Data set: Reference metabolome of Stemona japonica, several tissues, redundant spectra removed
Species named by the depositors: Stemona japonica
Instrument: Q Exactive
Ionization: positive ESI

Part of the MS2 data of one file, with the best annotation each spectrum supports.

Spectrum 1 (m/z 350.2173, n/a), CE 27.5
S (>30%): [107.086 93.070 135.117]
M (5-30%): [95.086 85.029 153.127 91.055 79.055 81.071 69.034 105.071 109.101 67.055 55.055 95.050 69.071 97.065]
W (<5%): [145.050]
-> Likely formula C16H28O7 ([M+NH4]+, ion C16H32NO7+). Likely class: Prenol lipids. (p = 0.98).
Chance of each structure for C16H28O7 [M+NH4]+: CC(C)C1(OC2OC(CO)C(O)C(O)C2O)CC=C(CO)CC1 0.05; CC(C)=CCC(O)C(C)=CCOC1OC(CO)C(O)C(O)C1O 0.05; not listed 0.90
Assigned peaks: m/z 55.055 C4H7+; m/z 67.055 C5H7+; m/z 69.034 C4H5O+; m/z 69.071 C5H9+; m/z 79.055 C6H7+; m/z 81.071 C6H9+; m/z 85.029 C4H5O2+; m/z 91.055 C7H7+; m/z 93.070 C7H9+; m/z 95.050 C6H7O+; m/z 95.086 C7H11+; m/z 97.065 C6H9O+; m/z 105.071 C8H9+; m/z 107.086 C8H11+; m/z 109.101 C8H13+; m/z 135.117 C10H15+; m/z 145.050 C6H9O4+; m/z 153.127 C10H17O+

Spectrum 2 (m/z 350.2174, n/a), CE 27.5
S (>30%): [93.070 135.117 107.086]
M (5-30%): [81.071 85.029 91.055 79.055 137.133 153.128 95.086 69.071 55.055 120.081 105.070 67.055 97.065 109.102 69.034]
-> Likely formula C16H28O7 ([M+NH4]+, ion C16H32NO7+). (p = 0.96).
Chance of each structure for C16H28O7 [M+NH4]+: CC(C)C1(OC2OC(CO)C(O)C(O)C2O)CC=C(CO)CC1 0.05; CC(C)=CCC(O)C(C)=CCOC1OC(CO)C(O)C(O)C1O 0.05; not listed 0.90
Assigned peaks: m/z 55.055 C4H7+; m/z 67.055 C5H7+; m/z 69.034 C4H5O+; m/z 69.071 C5H9+; m/z 79.055 C6H7+; m/z 81.071 C6H9+; m/z 85.029 C4H5O2+; m/z 91.055 C7H7+; m/z 93.070 C7H9+; m/z 95.086 C7H11+; m/z 97.065 C6H9O+; m/z 105.070 C8H9+; m/z 107.086 C8H11+; m/z 109.102 C8H13+; m/z 135.117 C10H15+; m/z 137.133 C10H17+; m/z 153.128 C10H17O+

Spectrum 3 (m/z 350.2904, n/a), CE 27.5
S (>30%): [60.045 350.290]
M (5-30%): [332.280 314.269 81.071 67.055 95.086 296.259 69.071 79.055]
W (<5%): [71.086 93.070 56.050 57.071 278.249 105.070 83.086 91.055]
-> Likely formula C18H39NO5 ([M+H]+, ion C18H40NO5+). (p = 0.98).
Assigned peaks: m/z 56.050 C3H6N+; m/z 60.045 C2H6NO+; m/z 67.055 C5H7+; m/z 69.071 C5H9+; m/z 71.086 C5H11+; m/z 79.055 C6H7+; m/z 81.071 C6H9+; m/z 93.070 C7H9+; m/z 95.086 C7H11+; m/z 296.259 C18H34NO2+; m/z 314.269 C18H36NO3+; m/z 332.280 C18H38NO4+; m/z 350.290 precursor

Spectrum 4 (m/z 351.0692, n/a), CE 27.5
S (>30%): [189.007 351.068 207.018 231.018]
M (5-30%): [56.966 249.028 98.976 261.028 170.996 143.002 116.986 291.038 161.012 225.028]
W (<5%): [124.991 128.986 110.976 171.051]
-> No annotation.

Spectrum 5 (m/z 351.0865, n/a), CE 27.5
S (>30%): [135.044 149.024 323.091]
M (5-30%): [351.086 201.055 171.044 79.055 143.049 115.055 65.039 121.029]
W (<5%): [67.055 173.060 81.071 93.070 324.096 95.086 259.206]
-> The ion is C20H15O6+. (p = 0.99).
Assigned peaks: m/z 65.039 C5H5+; m/z 67.055 C5H7+; m/z 79.055 C6H7+; m/z 115.055 C9H7+; m/z 121.029 C7H5O2+; m/z 135.044 C8H7O2+; m/z 143.049 C10H7O+; m/z 149.024 C8H5O3+; m/z 171.044 C11H7O2+; m/z 173.060 C11H9O2+; m/z 201.055 C12H9O3+; m/z 323.091 C19H15O5+; m/z 351.086 precursor

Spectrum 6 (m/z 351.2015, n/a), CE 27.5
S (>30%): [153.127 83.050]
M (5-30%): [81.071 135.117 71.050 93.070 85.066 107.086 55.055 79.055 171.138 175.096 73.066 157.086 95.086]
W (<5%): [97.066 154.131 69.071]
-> Likely formula C16H30O8 ([M+H]+, ion C16H31O8+). (p = 0.96).
Assigned peaks: m/z 55.055 C4H7+; m/z 71.050 C4H7O+; m/z 73.066 C4H9O+; m/z 79.055 C6H7+; m/z 81.071 C6H9+; m/z 83.050 C5H7O+; m/z 85.066 C5H9O+; m/z 93.070 C7H9+; m/z 95.086 C7H11+; m/z 97.066 C6H9O+; m/z 107.086 C8H11+; m/z 135.117 C10H15+; m/z 153.127 C10H17O+; m/z 157.086 C8H13O3+; m/z 171.138 C10H19O2+; m/z 175.096 C8H15O4+

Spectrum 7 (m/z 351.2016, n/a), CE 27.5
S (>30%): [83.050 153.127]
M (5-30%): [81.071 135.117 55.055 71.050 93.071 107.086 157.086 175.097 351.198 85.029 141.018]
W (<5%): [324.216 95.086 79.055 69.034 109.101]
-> Likely formula C16H30O8 ([M+H]+, ion C16H31O8+). (p = 0.94).
Assigned peaks: m/z 55.055 C4H7+; m/z 71.050 C4H7O+; m/z 79.055 C6H7+; m/z 81.071 C6H9+; m/z 83.050 C5H7O+; m/z 85.029 C4H5O2+; m/z 93.071 C7H9+; m/z 95.086 C7H11+; m/z 107.086 C8H11+; m/z 135.117 C10H15+; m/z 141.018 C6H5O4+; m/z 153.127 C10H17O+; m/z 157.086 C8H13O3+; m/z 175.097 C8H15O4+; m/z 351.198 precursor

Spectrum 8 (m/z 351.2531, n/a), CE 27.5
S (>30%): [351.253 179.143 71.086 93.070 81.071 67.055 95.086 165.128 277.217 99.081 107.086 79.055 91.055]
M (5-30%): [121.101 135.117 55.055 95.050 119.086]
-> The ion is C21H35O4+. (p = 1.00).
Assigned peaks: m/z 55.055 C4H7+; m/z 67.055 C5H7+; m/z 71.086 C5H11+; m/z 79.055 C6H7+; m/z 81.071 C6H9+; m/z 91.055 C7H7+; m/z 93.070 C7H9+; m/z 95.050 C6H7O+; m/z 95.086 C7H11+; m/z 99.081 C6H11O+; m/z 107.086 C8H11+; m/z 119.086 C9H11+; m/z 121.101 C9H13+; m/z 135.117 C10H15+; m/z 165.128 C11H17O+; m/z 179.143 C12H19O+; m/z 277.217 C18H29O2+; m/z 351.253 precursor

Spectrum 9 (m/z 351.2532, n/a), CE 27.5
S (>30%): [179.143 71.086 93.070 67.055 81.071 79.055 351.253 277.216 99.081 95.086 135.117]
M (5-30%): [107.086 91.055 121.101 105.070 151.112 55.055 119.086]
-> The ion is C21H35O4+. (p = 1.00).
Assigned peaks: m/z 55.055 C4H7+; m/z 67.055 C5H7+; m/z 71.086 C5H11+; m/z 79.055 C6H7+; m/z 81.071 C6H9+; m/z 91.055 C7H7+; m/z 93.070 C7H9+; m/z 95.086 C7H11+; m/z 99.081 C6H11O+; m/z 105.070 C8H9+; m/z 107.086 C8H11+; m/z 119.086 C9H11+; m/z 121.101 C9H13+; m/z 135.117 C10H15+; m/z 151.112 C10H15O+; m/z 179.143 C12H19O+; m/z 277.216 C18H29O2+; m/z 351.253 precursor

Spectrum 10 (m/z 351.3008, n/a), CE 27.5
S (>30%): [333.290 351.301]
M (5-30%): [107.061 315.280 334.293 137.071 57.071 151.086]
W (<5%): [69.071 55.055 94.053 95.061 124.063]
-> Likely formula C21H38N2O2 ([M+H]+, ion C21H39N2O2+). (p = 0.84).
Assigned peaks: m/z 55.055 C4H7+; m/z 57.071 C4H9+; m/z 69.071 C5H9+; m/z 107.061 C6H7N2+; m/z 137.071 C7H9N2O+; m/z 151.086 C8H11N2O+; m/z 315.280 C21H35N2+; m/z 333.290 C21H37N2O+; m/z 351.301 precursor

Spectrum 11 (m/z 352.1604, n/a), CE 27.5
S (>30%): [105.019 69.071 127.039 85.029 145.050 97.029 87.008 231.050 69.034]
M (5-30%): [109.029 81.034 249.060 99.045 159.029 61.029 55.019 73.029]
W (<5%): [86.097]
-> Likely formula C14H22O9 ([M+NH4]+, ion C14H26NO9+). (p = 0.99).
Chance of each structure for C14H22O9 [M+NH4]+: CC(C)=CCOC1OC(COC(=O)CC(=O)O)C(O)C(O)C1O (in silico) 0.10; C=CC(C)(C)OC1OC(COC(=O)CC(=O)O)C(O)C(O)C1O (in silico) 0.04; not listed 0.86
Assigned peaks: m/z 55.019 C3H3O+; m/z 61.029 C2H5O2+; m/z 69.034 C4H5O+; m/z 69.071 C5H9+; m/z 73.029 C3H5O2+; m/z 81.034 C5H5O+; m/z 85.029 C4H5O2+; m/z 87.008 C3H3O3+; m/z 97.029 C5H5O2+; m/z 99.045 C5H7O2+; m/z 105.019 C3H5O4+; m/z 109.029 C6H5O2+; m/z 127.039 C6H7O3+; m/z 145.050 C6H9O4+; m/z 159.029 C6H7O5+; m/z 249.060 C9H13O8+

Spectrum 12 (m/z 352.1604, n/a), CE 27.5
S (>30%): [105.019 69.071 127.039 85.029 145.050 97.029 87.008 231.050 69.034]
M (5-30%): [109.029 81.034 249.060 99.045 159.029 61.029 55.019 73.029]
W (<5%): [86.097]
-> Likely formula C14H22O9 ([M+NH4]+, ion C14H26NO9+). (p = 0.99).
Chance of each structure for C14H22O9 [M+NH4]+: CC(C)=CCOC1OC(COC(=O)CC(=O)O)C(O)C(O)C1O (in silico) 0.10; C=CC(C)(C)OC1OC(COC(=O)CC(=O)O)C(O)C(O)C1O (in silico) 0.04; not listed 0.86
Assigned peaks: m/z 55.019 C3H3O+; m/z 61.029 C2H5O2+; m/z 69.034 C4H5O+; m/z 69.071 C5H9+; m/z 73.029 C3H5O2+; m/z 81.034 C5H5O+; m/z 85.029 C4H5O2+; m/z 87.008 C3H3O3+; m/z 97.029 C5H5O2+; m/z 99.045 C5H7O2+; m/z 105.019 C3H5O4+; m/z 109.029 C6H5O2+; m/z 127.039 C6H7O3+; m/z 145.050 C6H9O4+; m/z 159.029 C6H7O5+; m/z 249.060 C9H13O8+

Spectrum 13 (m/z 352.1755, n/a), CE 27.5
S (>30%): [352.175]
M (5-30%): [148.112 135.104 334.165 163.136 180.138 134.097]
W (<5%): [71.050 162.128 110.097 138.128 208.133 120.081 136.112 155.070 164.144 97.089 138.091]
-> Likely formula C18H25NO6 ([M+H]+, ion C18H26NO6+). (p = 0.92).
Assigned peaks: m/z 71.050 C4H7O+; m/z 110.097 C7H12N+; m/z 120.081 C8H10N+; m/z 134.097 C9H12N+; m/z 135.104 C9H13N+•; m/z 136.112 C9H14N+; m/z 138.091 C8H12NO+; m/z 138.128 C9H16N+; m/z 148.112 C10H14N+; m/z 155.070 C8H11O3+; m/z 162.128 C11H16N+; m/z 163.136 C11H17N+•; m/z 164.144 C11H18N+; m/z 180.138 C11H18NO+; m/z 208.133 C12H18NO2+; m/z 334.165 C18H24NO5+; m/z 352.175 precursor

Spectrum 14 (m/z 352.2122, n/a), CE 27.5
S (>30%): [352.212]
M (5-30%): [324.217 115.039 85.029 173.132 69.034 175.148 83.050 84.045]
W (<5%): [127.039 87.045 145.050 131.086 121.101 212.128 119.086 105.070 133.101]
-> The ion is C19H30NO5+. (p = 0.99).
Assigned peaks: m/z 69.034 C4H5O+; m/z 83.050 C5H7O+; m/z 84.045 C4H6NO+; m/z 85.029 C4H5O2+; m/z 87.045 C4H7O2+; m/z 105.070 C8H9+; m/z 115.039 C5H7O3+; m/z 119.086 C9H11+; m/z 121.101 C9H13+; m/z 127.039 C6H7O3+; m/z 131.086 C10H11+; m/z 133.101 C10H13+; m/z 145.050 C6H9O4+; m/z 173.132 C13H17+; m/z 175.148 C13H19+; m/z 212.128 C11H18NO3+; m/z 324.217 C18H30NO4+; m/z 352.212 precursor

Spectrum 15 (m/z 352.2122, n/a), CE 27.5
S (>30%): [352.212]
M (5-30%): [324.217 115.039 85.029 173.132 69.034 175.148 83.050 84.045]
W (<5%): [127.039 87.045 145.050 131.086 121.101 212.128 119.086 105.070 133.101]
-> The ion is C19H30NO5+. (p = 0.99).
Assigned peaks: m/z 69.034 C4H5O+; m/z 83.050 C5H7O+; m/z 84.045 C4H6NO+; m/z 85.029 C4H5O2+; m/z 87.045 C4H7O2+; m/z 105.070 C8H9+; m/z 115.039 C5H7O3+; m/z 119.086 C9H11+; m/z 121.101 C9H13+; m/z 127.039 C6H7O3+; m/z 131.086 C10H11+; m/z 133.101 C10H13+; m/z 145.050 C6H9O4+; m/z 173.132 C13H17+; m/z 175.148 C13H19+; m/z 212.128 C11H18NO3+; m/z 324.217 C18H30NO4+; m/z 352.212 precursor

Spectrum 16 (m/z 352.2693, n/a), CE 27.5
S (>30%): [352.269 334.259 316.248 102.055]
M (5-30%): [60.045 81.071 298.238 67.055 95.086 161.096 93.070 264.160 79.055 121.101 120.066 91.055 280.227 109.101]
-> Likely formula C17H37NO6 ([M+H]+, ion C17H38NO6+). (p = 0.84).
Assigned peaks: m/z 60.045 C2H6NO+; m/z 67.055 C5H7+; m/z 79.055 C6H7+; m/z 81.071 C6H9+; m/z 91.055 C7H7+; m/z 93.070 C7H9+; m/z 95.086 C7H11+; m/z 102.055 C4H8NO2+; m/z 109.101 C8H13+; m/z 120.066 C4H10NO3+; m/z 121.101 C9H13+; m/z 161.096 C11H13O+; m/z 280.227 C17H30NO2+; m/z 298.238 C17H32NO3+; m/z 316.248 C17H34NO4+; m/z 334.259 C17H36NO5+; m/z 352.269 precursor

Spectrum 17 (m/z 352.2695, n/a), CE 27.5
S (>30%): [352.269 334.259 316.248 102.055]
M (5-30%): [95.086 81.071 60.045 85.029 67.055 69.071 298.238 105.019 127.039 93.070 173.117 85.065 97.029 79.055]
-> Likely formula C17H37NO6 ([M+H]+, ion C17H38NO6+). (p = 0.82).
Assigned peaks: m/z 60.045 C2H6NO+; m/z 67.055 C5H7+; m/z 69.071 C5H9+; m/z 79.055 C6H7+; m/z 81.071 C6H9+; m/z 85.029 C4H5O2+; m/z 85.065 C5H9O+; m/z 93.070 C7H9+; m/z 95.086 C7H11+; m/z 97.029 C5H5O2+; m/z 102.055 C4H8NO2+; m/z 105.019 C3H5O4+; m/z 127.039 C6H7O3+; m/z 173.117 C9H17O3+; m/z 298.238 C17H32NO3+; m/z 316.248 C17H34NO4+; m/z 334.259 C17H36NO5+; m/z 352.269 precursor

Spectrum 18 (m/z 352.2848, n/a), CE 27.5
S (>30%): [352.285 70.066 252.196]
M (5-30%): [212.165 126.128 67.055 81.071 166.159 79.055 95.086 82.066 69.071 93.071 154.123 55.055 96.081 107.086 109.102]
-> The ion is C21H38NO3+. (p = 1.00).
Assigned peaks: m/z 55.055 C4H7+; m/z 67.055 C5H7+; m/z 69.071 C5H9+; m/z 70.066 C4H8N+; m/z 79.055 C6H7+; m/z 81.071 C6H9+; m/z 82.066 C5H8N+; m/z 93.071 C7H9+; m/z 95.086 C7H11+; m/z 96.081 C6H10N+; m/z 107.086 C8H11+; m/z 109.102 C8H13+; m/z 126.128 C8H16N+; m/z 154.123 C9H16NO+; m/z 166.159 C11H20N+; m/z 212.165 C12H22NO2+; m/z 252.196 C15H26NO2+; m/z 352.285 precursor

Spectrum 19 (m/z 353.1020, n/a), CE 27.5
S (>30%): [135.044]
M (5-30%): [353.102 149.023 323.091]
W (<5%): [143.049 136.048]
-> The ion is C20H17O6+. (p = 0.99).
Chance of each structure for C20H18O7 [M+H-H2O]+: Sesaminone, O=C(c1ccc2c(c1)OCO2)C1COC(c2ccc3c(c2)OCO3)C1CO 0.13; paulownin, OC12COC(c3ccc4c(c3)OCO4)C1COC2c1ccc2c(c1)OCO2 0.09; 4-Hydroxysesamin, OC1OC(c2ccc3c(c2)OCO3)C2COC(c3ccc4c(c3)OCO4)C12 0.08; OC1(c2ccc3c(c2)OCO3)OCC2C(c3ccc4c(c3)OCO4)OCC21 (in silico) 0.04; not listed 0.66
Assigned peaks: m/z 135.044 C8H7O2+; m/z 149.023 C8H5O3+; m/z 323.091 C19H15O5+; m/z 353.102 precursor

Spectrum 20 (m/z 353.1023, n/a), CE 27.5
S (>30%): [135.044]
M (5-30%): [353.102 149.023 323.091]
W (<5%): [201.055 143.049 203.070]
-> The ion is C20H17O6+. (p = 0.99).
Assigned peaks: m/z 135.044 C8H7O2+; m/z 149.023 C8H5O3+; m/z 201.055 C12H9O3+; m/z 323.091 C19H15O5+; m/z 353.102 precursor
